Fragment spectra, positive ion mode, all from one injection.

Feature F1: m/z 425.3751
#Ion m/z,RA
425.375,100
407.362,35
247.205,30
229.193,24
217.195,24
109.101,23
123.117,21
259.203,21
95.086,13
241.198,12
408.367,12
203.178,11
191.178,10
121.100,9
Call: Ion formula C30H49O+; adduct and structure open. RT = 11.9 min.
Fragment ions: m/z 95.086 C7H11+ | m/z 109.101 C8H13+ | m/z 217.195 C16H25+ | m/z 229.193 C17H25+ | m/z 247.205 C17H27O+ | m/z 259.203 C18H27O+ | m/z 407.362 C30H47+ (H2O lost) | m/z 425.375 C30H49O+ (precursor)

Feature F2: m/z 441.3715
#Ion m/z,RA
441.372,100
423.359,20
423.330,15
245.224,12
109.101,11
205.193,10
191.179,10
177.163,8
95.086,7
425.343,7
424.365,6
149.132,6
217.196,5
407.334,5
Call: Ion formula C30H49O2+; adduct and structure open. Class: Prenol lipids. RT = 12.0 min.
Fragment ions: m/z 95.086 C7H11+ | m/z 109.101 C8H13+ | m/z 205.193 C15H25+ | m/z 217.196 C16H25+ | m/z 245.224 C18H29+ | m/z 407.334 C29H43O+ (CH6O lost) | m/z 423.359 C30H47O+ (H2O lost) | m/z 425.343 C29H45O2+ (CH4 lost) | m/z 441.372 C30H49O2+ (precursor)

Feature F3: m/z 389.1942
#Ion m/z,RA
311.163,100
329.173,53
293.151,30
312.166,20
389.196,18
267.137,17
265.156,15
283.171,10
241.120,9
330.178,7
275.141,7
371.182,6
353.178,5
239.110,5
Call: Likely formula C22H28O6 ([M+H]+, ion C22H29O6+). Class: Prenol lipids. RT = 14.0 min.
Fragment ions: m/z 241.120 C16H17O2+ | m/z 265.156 C19H21O+ | m/z 267.137 C18H19O2+ | m/z 275.141 C20H19O+ | m/z 283.171 C19H23O2+ | m/z 293.151 C20H21O2+ (C2H8O4 lost) | m/z 311.163 C20H23O3+ (C2H6O3 lost) | m/z 329.173 C20H25O4+ (C2H4O2 lost) | m/z 353.178 C22H25O4+ (2 H2O lost) | m/z 371.182 C22H27O5+ (H2O lost) | m/z 389.196 C22H29O6+ (precursor)

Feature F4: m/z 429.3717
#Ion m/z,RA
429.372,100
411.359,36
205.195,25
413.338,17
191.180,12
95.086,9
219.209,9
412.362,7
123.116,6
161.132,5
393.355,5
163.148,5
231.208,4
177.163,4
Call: Ion formula C29H49O2+; adduct and structure open. RT = 14.4 min.
Fragment ions: m/z 95.086 C7H11+ | m/z 205.195 C15H25+ | m/z 219.209 C16H27+ | m/z 231.208 C17H27+ | m/z 393.355 C29H45+ (2 H2O lost) | m/z 411.359 C29H47O+ (H2O lost) | m/z 413.338 C28H45O2+ (CH4 lost) | m/z 429.372 C29H49O2+ (precursor)

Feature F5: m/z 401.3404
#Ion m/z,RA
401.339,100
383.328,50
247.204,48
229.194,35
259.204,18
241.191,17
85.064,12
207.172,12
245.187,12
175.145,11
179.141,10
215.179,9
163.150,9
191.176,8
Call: Ion formula C27H45O2+; adduct and structure open. RT = 12.7 min.
Fragment ions: m/z 85.064 C5H9O+ | m/z 179.141 C12H19O+ | m/z 207.172 C14H23O+ | m/z 215.179 C16H23+ | m/z 229.194 C17H25+ | m/z 245.187 C17H25O+ | m/z 247.204 C17H27O+ | m/z 259.204 C18H27O+ | m/z 383.328 C27H43O+ (H2O lost) | m/z 401.339 C27H45O2+ (precursor)

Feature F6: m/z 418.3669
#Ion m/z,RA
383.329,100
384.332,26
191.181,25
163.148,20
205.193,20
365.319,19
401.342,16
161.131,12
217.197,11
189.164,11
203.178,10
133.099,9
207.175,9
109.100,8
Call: Ion formula C27H48NO2+; adduct and structure open. RT = 11.8 min.
Fragment ions: m/z 109.100 C8H13+ | m/z 133.099 C10H13+ | m/z 205.193 C15H25+ | m/z 207.175 C14H23O+ | m/z 217.197 C16H25+ | m/z 365.319 C27H41+ (2 H2O + NH3 lost) | m/z 383.329 C27H43O+ (H2O + NH3 lost) | m/z 401.342 C27H45O2+ (NH3 lost)

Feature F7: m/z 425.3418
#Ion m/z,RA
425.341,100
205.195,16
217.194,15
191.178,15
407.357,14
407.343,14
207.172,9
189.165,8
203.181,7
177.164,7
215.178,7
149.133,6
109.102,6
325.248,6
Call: Ion formula C29H45O2+; adduct and structure open. RT = 14.5 min.
Fragment ions: m/z 109.102 C8H13+ | m/z 205.195 C15H25+ | m/z 207.172 C14H23O+ | m/z 215.178 C16H23+ | m/z 217.194 C16H25+ | m/z 425.341 C29H45O2+ (precursor)

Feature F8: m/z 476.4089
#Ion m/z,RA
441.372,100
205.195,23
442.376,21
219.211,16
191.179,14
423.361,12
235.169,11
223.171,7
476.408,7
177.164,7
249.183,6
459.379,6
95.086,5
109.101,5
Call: Ion formula C30H54NO3+; adduct and structure open. RT = 11.9 min.
Fragment ions: m/z 95.086 C7H11+ | m/z 109.101 C8H13+ | m/z 205.195 C15H25+ | m/z 219.211 C16H27+ | m/z 223.171 C14H23O2+ | m/z 235.169 C15H23O2+ | m/z 249.183 C16H25O2+ | m/z 423.361 C30H47O+ (2 H2O + NH3 lost) | m/z 441.372 C30H49O2+ (H2O + NH3 lost) | m/z 459.379 C30H51O3+ (NH3 lost) | m/z 476.408 C30H54NO3+ (precursor)

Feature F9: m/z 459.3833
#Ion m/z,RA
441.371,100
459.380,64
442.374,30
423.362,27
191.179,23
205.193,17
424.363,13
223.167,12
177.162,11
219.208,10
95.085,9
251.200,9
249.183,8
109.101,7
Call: Likely formula C30H50O3 ([M+H]+, ion C30H51O3+). RT = 13.5 min.
Fragment ions: m/z 95.085 C7H11+ | m/z 109.101 C8H13+ | m/z 205.193 C15H25+ | m/z 219.208 C16H27+ | m/z 223.167 C14H23O2+ | m/z 249.183 C16H25O2+ | m/z 251.200 C16H27O2+ | m/z 423.362 C30H47O+ (2 H2O lost) | m/z 441.371 C30H49O2+ (H2O lost) | m/z 459.380 C30H51O3+ (precursor)

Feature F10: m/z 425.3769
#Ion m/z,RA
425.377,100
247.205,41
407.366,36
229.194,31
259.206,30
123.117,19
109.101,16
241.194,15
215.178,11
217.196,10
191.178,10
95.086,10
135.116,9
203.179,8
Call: Ion formula C30H49O+; adduct and structure open. RT = 12.8 min.
Fragment ions: m/z 95.086 C7H11+ | m/z 109.101 C8H13+ | m/z 215.178 C16H23+ | m/z 217.196 C16H25+ | m/z 229.194 C17H25+ | m/z 241.194 C18H25+ | m/z 247.205 C17H27O+ | m/z 259.206 C18H27O+ | m/z 407.366 C30H47+ (H2O lost) | m/z 425.377 C30H49O+ (precursor)

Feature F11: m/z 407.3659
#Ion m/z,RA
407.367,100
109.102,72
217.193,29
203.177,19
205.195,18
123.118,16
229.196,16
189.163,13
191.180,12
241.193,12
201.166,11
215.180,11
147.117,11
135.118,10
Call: Ion formula C30H47+; adduct and structure open. RT = 12.7 min.
Fragment ions: m/z 109.102 C8H13+ | m/z 147.117 C11H15+ | m/z 201.166 C15H21+ | m/z 205.195 C15H25+ | m/z 215.180 C16H23+ | m/z 217.193 C16H25+ | m/z 229.196 C17H25+ | m/z 241.193 C18H25+ | m/z 407.367 C30H47+ (precursor)
Chance of each structure for C30H50O2 [M+H-2H2O]+: Betulin, C=C(C)C1CCC2(CO)CCC3(C)C(CCC4C5(C)CCC(O)C(C)(C)C5CCC43C)C12 13% | not listed 87%

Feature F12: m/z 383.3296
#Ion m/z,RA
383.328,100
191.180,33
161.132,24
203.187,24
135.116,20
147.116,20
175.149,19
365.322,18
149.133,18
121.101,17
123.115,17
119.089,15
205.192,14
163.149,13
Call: Ion formula C27H43O+; adduct and structure open. RT = 11.8 min.
Fragment ions: m/z 147.116 C11H15+ | m/z 175.149 C13H19+ | m/z 205.192 C15H25+ | m/z 365.322 C27H41+ (H2O lost) | m/z 383.328 C27H43O+ (precursor)

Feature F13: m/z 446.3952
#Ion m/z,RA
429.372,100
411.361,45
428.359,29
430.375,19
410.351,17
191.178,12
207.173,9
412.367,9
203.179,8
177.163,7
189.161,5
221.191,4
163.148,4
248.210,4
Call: Likely formula C29H48O2 ([M+NH4]+, ion C29H52NO2+). RT = 11.8 min.
Fragment ions: m/z 207.173 C14H23O+ | m/z 221.191 C15H25O+ | m/z 411.361 C29H47O+ (H2O + NH3 lost) | m/z 429.372 C29H49O2+ (NH3 lost)

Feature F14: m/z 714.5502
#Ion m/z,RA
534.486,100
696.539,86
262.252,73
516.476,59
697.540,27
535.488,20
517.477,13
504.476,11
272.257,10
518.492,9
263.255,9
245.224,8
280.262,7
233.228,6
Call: Likely formula C40H75NO9 ([M+H]+, ion C40H76NO9+). RT = 14.7 min.
Fragment ions: m/z 233.228 C17H29+ | m/z 245.224 C18H29+ | m/z 262.252 C18H32N+ | m/z 272.257 C16H34NO2+ | m/z 280.262 C18H34NO+ | m/z 504.476 C33H62NO2+ | m/z 516.476 C34H62NO2+ | m/z 518.492 C34H64NO2+ | m/z 534.486 C34H64NO3+ | m/z 696.539 C40H74NO8+ (H2O lost)

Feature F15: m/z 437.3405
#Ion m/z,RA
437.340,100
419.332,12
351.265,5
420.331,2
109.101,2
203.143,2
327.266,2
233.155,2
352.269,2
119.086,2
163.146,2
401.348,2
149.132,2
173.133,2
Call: Tentative composition C30H45O2+. RT = 12.3 min.
Fragment ions: m/z 109.101 C8H13+ | m/z 119.086 C9H11+ | m/z 173.133 C13H17+ | m/z 203.143 C14H19O+ | m/z 233.155 C15H21O2+ | m/z 327.266 C23H35O+ | m/z 351.265 C25H35O+ (C5H10O lost) | m/z 419.332 C30H43O+ (H2O lost) | m/z 437.340 C30H45O2+ (precursor)

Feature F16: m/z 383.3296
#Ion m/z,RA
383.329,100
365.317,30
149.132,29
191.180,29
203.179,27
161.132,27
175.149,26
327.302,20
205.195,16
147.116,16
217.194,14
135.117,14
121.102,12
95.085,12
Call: Ion formula C27H43O+; adduct and structure open. RT = 12.3 min.
Fragment ions: m/z 95.085 C7H11+ | m/z 147.116 C11H15+ | m/z 175.149 C13H19+ | m/z 205.195 C15H25+ | m/z 217.194 C16H25+ | m/z 327.302 C24H39+ (C3H4O lost) | m/z 365.317 C27H41+ (H2O lost) | m/z 383.329 C27H43O+ (precursor)

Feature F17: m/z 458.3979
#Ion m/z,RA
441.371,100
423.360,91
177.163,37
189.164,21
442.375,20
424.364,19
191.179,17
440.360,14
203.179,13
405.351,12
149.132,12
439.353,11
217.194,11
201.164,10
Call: Ion formula C30H52NO2+; adduct and structure open. RT = 12.5 min.
Fragment ions: m/z 201.164 C15H21+ | m/z 217.194 C16H25+ | m/z 405.351 C30H45+ (2 H2O + NH3 lost) | m/z 423.360 C30H47O+ (H2O + NH3 lost) | m/z 441.371 C30H49O2+ (NH3 lost)

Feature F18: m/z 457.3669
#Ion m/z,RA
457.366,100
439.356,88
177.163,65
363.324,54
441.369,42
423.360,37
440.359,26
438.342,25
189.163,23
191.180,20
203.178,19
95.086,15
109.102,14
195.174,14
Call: Ion formula C30H49O3+; adduct and structure open. RT = 12.3 min.
Fragment ions: m/z 95.086 C7H11+ | m/z 109.102 C8H13+ | m/z 195.174 C13H23O+ | m/z 363.324 C24H43O2+ (C6H6O lost) | m/z 439.356 C30H47O2+ (H2O lost) | m/z 457.366 C30H49O3+ (precursor)

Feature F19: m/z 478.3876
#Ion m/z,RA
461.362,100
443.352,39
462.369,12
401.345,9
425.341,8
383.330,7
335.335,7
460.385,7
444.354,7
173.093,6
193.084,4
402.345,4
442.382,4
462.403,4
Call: Likely formula C29H48O4 ([M+NH4]+, ion C29H52NO4+). RT = 15.3 min.
Fragment ions: m/z 193.084 C11H13O3+ | m/z 383.330 C27H43O+ (C2H9NO3 lost) | m/z 401.345 C27H45O2+ (C2H7NO2 lost) | m/z 425.341 C29H45O2+ (2 H2O + NH3 lost) | m/z 443.352 C29H47O3+ (H2O + NH3 lost) | m/z 461.362 C29H49O4+ (NH3 lost)

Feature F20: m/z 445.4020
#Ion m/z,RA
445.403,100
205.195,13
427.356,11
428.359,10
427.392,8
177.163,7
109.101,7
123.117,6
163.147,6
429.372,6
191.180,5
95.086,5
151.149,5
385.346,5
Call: Ion formula C30H53O2+; adduct and structure open. RT = 14.9 min.
Fragment ions: m/z 95.086 C7H11+ | m/z 109.101 C8H13+ | m/z 151.149 C11H19+ | m/z 205.195 C15H25+ | m/z 385.346 C27H45O+ (C3H8O lost) | m/z 427.392 C30H51O+ (H2O lost) | m/z 429.372 C29H49O2+ (CH4 lost) | m/z 445.403 C30H53O2+ (precursor)

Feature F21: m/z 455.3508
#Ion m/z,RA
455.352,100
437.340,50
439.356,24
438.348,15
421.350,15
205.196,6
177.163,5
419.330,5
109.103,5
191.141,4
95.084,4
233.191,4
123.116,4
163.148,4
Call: Ion formula C30H47O3+; adduct and structure open. RT = 13.0 min.
Fragment ions: m/z 95.084 C7H11+ | m/z 109.103 C8H13+ | m/z 191.141 C13H19O+ | m/z 205.196 C15H25+ | m/z 233.191 C16H25O+ | m/z 419.330 C30H43O+ (2 H2O lost) | m/z 437.340 C30H45O2+ (H2O lost) | m/z 455.352 C30H47O3+ (precursor)

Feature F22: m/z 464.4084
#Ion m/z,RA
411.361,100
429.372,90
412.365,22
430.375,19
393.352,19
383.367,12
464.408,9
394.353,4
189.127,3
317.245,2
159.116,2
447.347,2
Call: Likely formula C29H50O3 ([M+NH4]+, ion C29H54NO3+). RT = 14.4 min.
Fragment ions: m/z 383.367 C28H47+ (CH7NO3 lost) | m/z 393.352 C29H45+ (H9NO3 lost) | m/z 411.361 C29H47O+ (2 H2O + NH3 lost) | m/z 429.372 C29H49O2+ (H2O + NH3 lost) | m/z 464.408 C29H54NO3+ (precursor)

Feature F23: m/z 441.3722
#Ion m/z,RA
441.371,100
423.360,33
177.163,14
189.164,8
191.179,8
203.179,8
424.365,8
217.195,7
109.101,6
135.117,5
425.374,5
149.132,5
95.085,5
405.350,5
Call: Ion formula C30H49O2+; adduct and structure open. RT = 12.5 min.
Fragment ions: m/z 95.085 C7H11+ | m/z 109.101 C8H13+ | m/z 217.195 C16H25+ | m/z 405.350 C30H45+ (2 H2O lost) | m/z 423.360 C30H47O+ (H2O lost) | m/z 441.371 C30H49O2+ (precursor)

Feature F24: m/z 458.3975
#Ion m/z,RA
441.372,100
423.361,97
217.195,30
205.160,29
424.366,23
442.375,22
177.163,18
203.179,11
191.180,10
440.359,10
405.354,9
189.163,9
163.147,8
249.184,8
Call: Ion formula C30H52NO2+; adduct and structure open. RT = 11.8 min.
Fragment ions: m/z 205.160 C14H21O+ | m/z 217.195 C16H25+ | m/z 249.184 C16H25O2+ | m/z 405.354 C30H45+ (2 H2O + NH3 lost) | m/z 423.361 C30H47O+ (H2O + NH3 lost) | m/z 441.372 C30H49O2+ (NH3 lost)

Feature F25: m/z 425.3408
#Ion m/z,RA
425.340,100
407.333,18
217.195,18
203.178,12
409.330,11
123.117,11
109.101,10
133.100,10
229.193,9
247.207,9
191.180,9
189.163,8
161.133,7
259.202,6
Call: Ion formula C29H45O2+; adduct and structure open. RT = 12.2 min.
Fragment ions: m/z 109.101 C8H13+ | m/z 133.100 C10H13+ | m/z 217.195 C16H25+ | m/z 229.193 C17H25+ | m/z 247.207 C17H27O+ | m/z 407.333 C29H43O+ (H2O lost) | m/z 425.340 C29H45O2+ (precursor)

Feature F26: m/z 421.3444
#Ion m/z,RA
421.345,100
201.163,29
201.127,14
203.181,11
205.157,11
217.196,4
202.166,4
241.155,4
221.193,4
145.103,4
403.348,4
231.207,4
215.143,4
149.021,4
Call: Ion formula C30H45O+; adduct and structure open. RT = 15.8 min.
Fragment ions: m/z 201.127 C14H17O+ | m/z 201.163 C15H21+ | m/z 205.157 C14H21O+ | m/z 215.143 C15H19O+ | m/z 217.196 C16H25+ | m/z 421.345 C30H45O+ (precursor)

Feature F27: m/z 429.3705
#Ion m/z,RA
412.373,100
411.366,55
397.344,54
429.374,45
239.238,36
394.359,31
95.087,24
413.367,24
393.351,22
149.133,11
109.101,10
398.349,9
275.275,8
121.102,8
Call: Likely formula C29H48O2 ([M+H]+, ion C29H49O2+). RT = 15.1 min.
Fragment ions: m/z 95.087 C7H11+ | m/z 109.101 C8H13+ | m/z 239.238 C16H31O+ | m/z 275.275 C20H35+ | m/z 393.351 C29H45+ (2 H2O lost) | m/z 397.344 C28H45O+ (CH4O lost) | m/z 411.366 C29H47O+ (H2O lost) | m/z 429.374 C29H49O2+ (precursor)
Chance of each structure for C29H48O2 [M+H]+: 1alpha-Hydroxyvitamin D5, C=C1C(=CC=C2CCCC3(C)C2CCC3C(C)CCC(CC)C(C)C)CC(O)CC1O 9% | 6alpha-hydroxystigmast-4-en-3-one, CCC(CCC(C)C1CCC2C3CC(O)C4=CC(=O)CCC4(C)C3CCC12C)C(C)C 4% | not listed 87%

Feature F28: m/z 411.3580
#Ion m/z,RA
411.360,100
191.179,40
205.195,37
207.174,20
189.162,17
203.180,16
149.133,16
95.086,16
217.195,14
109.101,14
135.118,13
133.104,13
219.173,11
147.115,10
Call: Ion formula C29H47O+; adduct and structure open. RT = 13.0 min.
Fragment ions: m/z 95.086 C7H11+ | m/z 109.101 C8H13+ | m/z 147.115 C11H15+ | m/z 205.195 C15H25+ | m/z 207.174 C14H23O+ | m/z 217.195 C16H25+ | m/z 219.173 C15H23O+ | m/z 411.360 C29H47O+ (precursor)

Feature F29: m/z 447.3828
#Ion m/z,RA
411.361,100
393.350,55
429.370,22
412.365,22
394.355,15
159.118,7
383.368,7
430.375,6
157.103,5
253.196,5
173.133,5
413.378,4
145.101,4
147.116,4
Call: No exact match. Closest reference: cholestan-6-oxo-3,5-diol (LMST01010126), CC(C)CCCC(C)C1CCC2C3CC(=O)C4(O)CC(O)CCC4(C)C3CCC12C ([M+H]+ 419.3520), shifted by +28.0313 (+C2H4). 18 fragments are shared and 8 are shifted. Ion C29H51O3+, neutral C29H50O3. The link is tentative. RT = 14.9 min.
Fragment ions: m/z 145.101 C11H13+ | m/z 147.116 C11H15+ | m/z 157.103 C12H13+ | m/z 159.118 C12H15+ | m/z 173.133 C13H17+ | m/z 383.368 C28H47+ (CH2O2 + H2O lost) | m/z 393.350 C29H45+ (3 H2O lost) | m/z 411.361 C29H47O+ (2 H2O lost) | m/z 429.370 C29H49O2+ (H2O lost)

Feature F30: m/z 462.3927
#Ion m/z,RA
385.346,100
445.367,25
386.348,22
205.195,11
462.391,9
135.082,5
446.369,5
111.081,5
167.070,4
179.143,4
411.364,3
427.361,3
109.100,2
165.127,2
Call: Likely formula C29H48O3 ([M+NH4]+, ion C29H52NO3+). RT = 14.8 min.
Fragment ions: m/z 111.081 C7H11O+ | m/z 135.082 C9H11O+ | m/z 205.195 C15H25+ | m/z 385.346 C27H45O+ (C2H7NO2 lost) | m/z 445.367 C29H49O3+ (NH3 lost) | m/z 462.391 C29H52NO3+ (precursor)

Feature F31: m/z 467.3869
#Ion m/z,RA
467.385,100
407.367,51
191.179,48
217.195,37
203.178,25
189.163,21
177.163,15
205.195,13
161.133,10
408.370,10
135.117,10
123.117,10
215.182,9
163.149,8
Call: Ion formula C32H51O2+; adduct and structure open. RT = 15.1 min.
Fragment ions: m/z 205.195 C15H25+ | m/z 217.195 C16H25+ | m/z 407.367 C30H47+ (C2H4O2 lost) | m/z 467.385 C32H51O2+ (precursor)

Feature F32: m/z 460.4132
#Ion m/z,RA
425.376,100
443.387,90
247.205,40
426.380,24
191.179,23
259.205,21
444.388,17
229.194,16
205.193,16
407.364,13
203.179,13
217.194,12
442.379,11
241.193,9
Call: Ion formula C30H54NO2+; adduct and structure open. RT = 14.2 min.
Fragment ions: m/z 205.193 C15H25+ | m/z 217.194 C16H25+ | m/z 229.194 C17H25+ | m/z 241.193 C18H25+ | m/z 247.205 C17H27O+ | m/z 259.205 C18H27O+ | m/z 407.364 C30H47+ (2 H2O + NH3 lost) | m/z 425.376 C30H49O+ (H2O + NH3 lost) | m/z 443.387 C30H51O2+ (NH3 lost)

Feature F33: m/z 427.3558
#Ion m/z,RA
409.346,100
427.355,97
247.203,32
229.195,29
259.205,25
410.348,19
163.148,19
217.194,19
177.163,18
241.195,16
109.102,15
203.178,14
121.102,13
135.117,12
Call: Ion formula C29H47O2+; adduct and structure open. RT = 12.1 min.
Fragment ions: m/z 109.102 C8H13+ | m/z 217.194 C16H25+ | m/z 229.195 C17H25+ | m/z 241.195 C18H25+ | m/z 247.203 C17H27O+ | m/z 259.205 C18H27O+ | m/z 409.346 C29H45O+ (H2O lost) | m/z 427.355 C29H47O2+ (precursor)

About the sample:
Organism: Euphorbia fiherenensis
Instrument: Maxis II q-TOF
Preparation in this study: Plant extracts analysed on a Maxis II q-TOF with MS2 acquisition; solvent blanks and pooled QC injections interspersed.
Data set: Various plant parts
Repository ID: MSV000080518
